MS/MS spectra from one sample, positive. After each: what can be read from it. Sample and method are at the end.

{"Spectrum": "S1", "Pepmass": 232.1536, "Z": "1+", "Energy": 35, "m_z": [60.0814, 85.0288, 173.0806, 232.1539], "ab": [6, 100, 10, 12], "ion": ["C3H10N+", "C4H5O2+", "C8H13O4+", "C11H22NO4+ (precursor)"]}
[M]+ of CAR 4:0, C11H22NO4; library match, given at the level the spectrum supports. tR 183 s.

{"Spectrum": "S2", "Pepmass": 153.0654, "Z": "1+", "Energy": 35, "m_z": [52.8985, 70.0849, 95.0862, 110.0599, 126.0549, 153.0656], "ab": [1, 2, 2, 2, 4, 100], "ion": ["", "", "", "C6H8NO+", "C6H8NO2+", "C7H9N2O2+ (precursor)"]}
Ion formula C7H9N2O2+; adduct and structure open. Confidence 0.91. tR 183 s.
Structure candidates for C7H8N2O2 [M+H]+, most likely first: 0.06 4-oxo-8-oxa-1-azabicyclo[3.2.1]octane-7-carbonitrile, N#CC1CC2ON1CCC2=O; 0.04 4-(isocyanomethyl)-5-methoxy-3-methyl-1,2-oxazole, [C-]#[N+]Cc1c(C)noc1OC; 0.04 N1-Methyl-2-pyridone-5-carboxamide, Cn1cc(C(N)=O)ccc1=O; 0.86 other

{"Spectrum": "S3", "Pepmass": 166.0858, "Z": "1+", "Energy": 35, "m_z": [103.0545, 107.0498, 120.0808, 131.0495, 166.0866], "ab": [4, 3, 100, 4, 4], "ion": ["C8H7+", "", "C8H10N+ phenylalanine immonium", "", "C9H12NO2+ (precursor)"]}
Phenylalanine, NC(Cc1ccccc1)C(=O)O; C9H11NO2, [M+H]+. No standard was run. Class: Carboxylic acids and derivatives. Confidence 0.94. tR 186 s.
Structure candidates for C9H11NO2 [M+H]+, most likely first: 0.94 Phenylalanine, NC(Cc1ccccc1)C(=O)O; 0.06 other

{"Spectrum": "S4", "Pepmass": 276.1794, "Z": "1+", "Energy": 35, "m_z": [60.0814, 69.0704, 85.0288, 97.0649, 103.0390, 115.0754, 144.1015, 145.0493, 199.0960, 217.1067, 234.1846, 276.1797], "ab": [7, 7, 100, 3, 7, 7, 4, 10, 4, 4, 15, 17], "ion": ["C3H10N+", "C5H9+", "C4H5O2+", "", "C4H7O3+", "C6H11O2+", "C7H14NO2+", "C6H9O4+", "", "C10H17O5+", "", "C13H26NO5+ (precursor)"]}
CAR 6:0;O, C13H25NO5, [M+H]+; acylcarnitine by its class-specific fragments. tR 190 s.

{"Spectrum": "S5", "Pepmass": 132.0651, "Z": "1+", "Energy": 35, "m_z": [59.0417, 72.0450, 86.0965, 90.0554, 104.0583, 114.0552], "ab": [20, 74, 39, 100, 23, 88], "ion": ["", "C3H6NO+", "", "C3H8NO2+", "", "C5H8NO2+"]}
Ion C5H10NO3+, likely [M+H]+ of C5H9NO3; structure open. Confidence 0.97. tR 194 s.
Structure candidates for C5H9NO3 [M+H]+, most likely first: 0.43 N-Acetyl-beta-alanine, CC(=O)NCCC(=O)O; 0.14 N-acetylalanine, CC(=O)NC(C)C(=O)O; 0.43 other

{"Spectrum": "S6", "Pepmass": 120.0806, "Z": "1+", "Energy": 35, "m_z": [74.0606, 91.0545, 93.0701, 103.0544, 120.0808], "ab": [2, 2, 7, 21, 100], "ion": ["", "C7H7+", "C7H9+", "C8H7+", "C8H10N+ (precursor)"]}
Ion formula C8H10N+; adduct and structure open. Confidence 1.00. tR 200 s.

{"Spectrum": "S7", "Pepmass": 141.0654, "Z": "1+", "Energy": 35, "m_z": [95.0607, 141.0655], "ab": [100, 31], "ion": ["C5H7N2+", "C6H9N2O2+ (precursor)"]}
Ion C6H9N2O2+, likely [M+H]+ of C6H8N2O2; structure open. Confidence 0.99. tR 204 s.
Structure candidates for C6H8N2O2 [M+H]+, most likely first: 0.26 Methylimidazoleacetic acid, Cn1cnc(CC(=O)O)c1; 0.74 other

{"Spectrum": "S8", "Pepmass": 232.1536, "Z": "1+", "Energy": 35, "m_z": [60.0814, 85.0288, 173.0806, 232.1536], "ab": [7, 100, 11, 10], "ion": ["C3H10N+", "C4H5O2+", "C8H13O4+", "C11H22NO4+ (precursor)"]}
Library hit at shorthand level: CAR 4:0 | C11H22NO4 | [M]+. tR 207 s.

{"Spectrum": "S9", "Pepmass": 166.0857, "Z": "1+", "Energy": 35, "m_z": [103.0544, 120.0808], "ab": [4, 100], "ion": ["", "C8H10N+ phenylalanine immonium"]}
Phenylalanine, NC(Cc1ccccc1)C(=O)O; C9H11NO2, [M+H]+. No standard was run. Confidence 0.94. tR 210 s.
Structure candidates for C9H11NO2 [M+H]+, most likely first: 0.94 Phenylalanine, NC(Cc1ccccc1)C(=O)O; 0.06 other

{"Spectrum": "S10", "Pepmass": 276.1794, "Z": "1+", "Energy": 35, "m_z": [60.0814, 69.0704, 85.0288, 97.0648, 103.0391, 115.0753, 144.1019, 145.0492, 199.0969, 217.1063, 234.1849, 276.1799], "ab": [9, 6, 100, 5, 7, 7, 4, 11, 3, 4, 11, 17], "ion": ["C3H10N+", "C5H9+", "C4H5O2+", "C6H9O+", "C4H7O3+", "C6H11O2+", "C7H14NO2+", "C6H9O4+", "", "C10H17O5+", "", "C13H26NO5+ (precursor)"]}
CAR 6:0;O, C13H25NO5, [M+H]+; acylcarnitine by its class-specific fragments. tR 214 s.

{"Spectrum": "S11", "Pepmass": 149.0229, "Z": "1+", "Energy": 35, "m_z": [65.0391, 79.0545, 93.0340, 93.0700, 94.9586, 103.0545, 105.0339, 107.0496, 112.9472, 121.0284, 121.0392, 121.0651, 149.0232], "ab": [5, 4, 2, 2, 1, 11, 2, 5, 2, 23, 3, 2, 100], "ion": ["C5H5+", "", "C6H5O+", "", "", "", "C7H5O+", "", "", "C7H5O2+", "", "", "C8H5O3+ (precursor)"]}
Ion formula C8H5O3+; adduct and structure open. Confidence 1.00. tR 214 s.

{"Spectrum": "S12", "Pepmass": 120.0806, "Z": "1+", "Energy": 35, "m_z": [91.0546, 93.0702, 103.0544, 120.0808], "ab": [2, 6, 22, 100], "ion": ["C7H7+", "C7H9+", "C8H7+", "C8H10N+ (precursor)"]}
Ion formula C8H10N+; adduct and structure open. Confidence 1.00. tR 227 s.

{"Spectrum": "S13", "Pepmass": 116.0704, "Z": "1+", "Energy": 35, "m_z": [58.0656, 59.0736, 93.9310, 109.9517], "ab": [100, 52, 18, 18], "ion": ["C3H8N+", "", "", ""]}
Ion formula C5H10NO2+; adduct and structure open. Possibly formed in the source. Confidence 0.90. tR 237 s.

{"Spectrum": "S14", "Pepmass": 162.0754, "Z": "1+", "Energy": 35, "m_z": [84.0448, 116.0707, 130.0497, 145.0492, 162.0758], "ab": [100, 64, 29, 9, 7], "ion": ["C4H6NO+", "C5H10NO2+", "C5H8NO3+", "C6H9O4+", "C6H12NO4+ (precursor)"]}
Level 2: Glutamic acid gamma methyl ester | C6H11NO4 | [M+H]+ | COC(=O)CCC(N)C(=O)O. tR 240 s.

{"Spectrum": "S15", "Pepmass": 262.1638, "Z": "1+", "Energy": 35, "m_z": [60.0815, 85.0288, 103.0391, 144.1019, 145.0493, 185.0806, 262.1646], "ab": [6, 100, 4, 5, 17, 4, 24], "ion": ["C3H10N+", "C4H5O2+", "", "C7H14NO2+", "C6H9O4+", "", "C12H24NO5+ (precursor)"]}
Fragments are those of a acylcarnitine. Mass fits CAR 5:0;O, C12H23NO5, as [M+H]+. tR 244 s.

{"Spectrum": "S16", "Pepmass": 144.1015, "Z": "1+", "Energy": 35, "m_z": [58.0657, 84.0810, 98.0603, 144.1017], "ab": [1, 1, 4, 100], "ion": ["C3H8N+", "C5H10N+", "C5H8NO+", "C7H14NO2+ (precursor)"]}
Ion formula C7H14NO2+; adduct and structure open. Confidence 1.00. tR 244 s.

{"Spectrum": "S17", "Pepmass": 204.1225, "Z": "1+", "Energy": 35, "m_z": [60.0815, 85.0288, 101.0170, 144.1017, 145.0492, 204.1229], "ab": [10, 100, 4, 3, 11, 20], "ion": ["C3H10N+", "C4H5O2+", "", "", "C6H9O4+", "C9H18NO4+ (precursor)"]}
Ion formula C9H18NO4+; adduct and structure open. Confidence 1.00. tR 247 s.

{"Spectrum": "S18", "Pepmass": 209.0913, "Z": "1+", "Energy": 35, "m_z": [74.0241, 88.0398, 94.0654, 99.0078, 104.0496, 118.0652, 120.0444, 132.0443, 136.0755, 146.0597, 150.0548, 163.0861, 164.0708, 174.0547, 192.0653], "ab": [19, 4, 100, 7, 5, 18, 30, 6, 50, 66, 26, 6, 6, 42, 27], "ion": ["C2H4NO2+", "C3H6NO2+", "C6H8N+", "C4H3O3+", "C7H6N+", "C8H8N+", "C7H6NO+", "C8H6NO+", "C8H10NO+", "C9H8NO+", "C8H8NO2+", "C9H11N2O+", "C9H10NO2+", "C10H8NO2+", "C10H10NO3+"]}
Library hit: Kynurenine; C10H12N2O3; [M+H]+; Nc1ccccc1C(=O)CC(N)C(=O)O. tR 254 s.

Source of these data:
Species: Mus musculus
MS platform: Thermo Q Exactive Orbitrap
Material: placenta
Method: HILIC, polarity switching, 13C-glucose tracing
Genotype: Akita (diabetic dam)
Sample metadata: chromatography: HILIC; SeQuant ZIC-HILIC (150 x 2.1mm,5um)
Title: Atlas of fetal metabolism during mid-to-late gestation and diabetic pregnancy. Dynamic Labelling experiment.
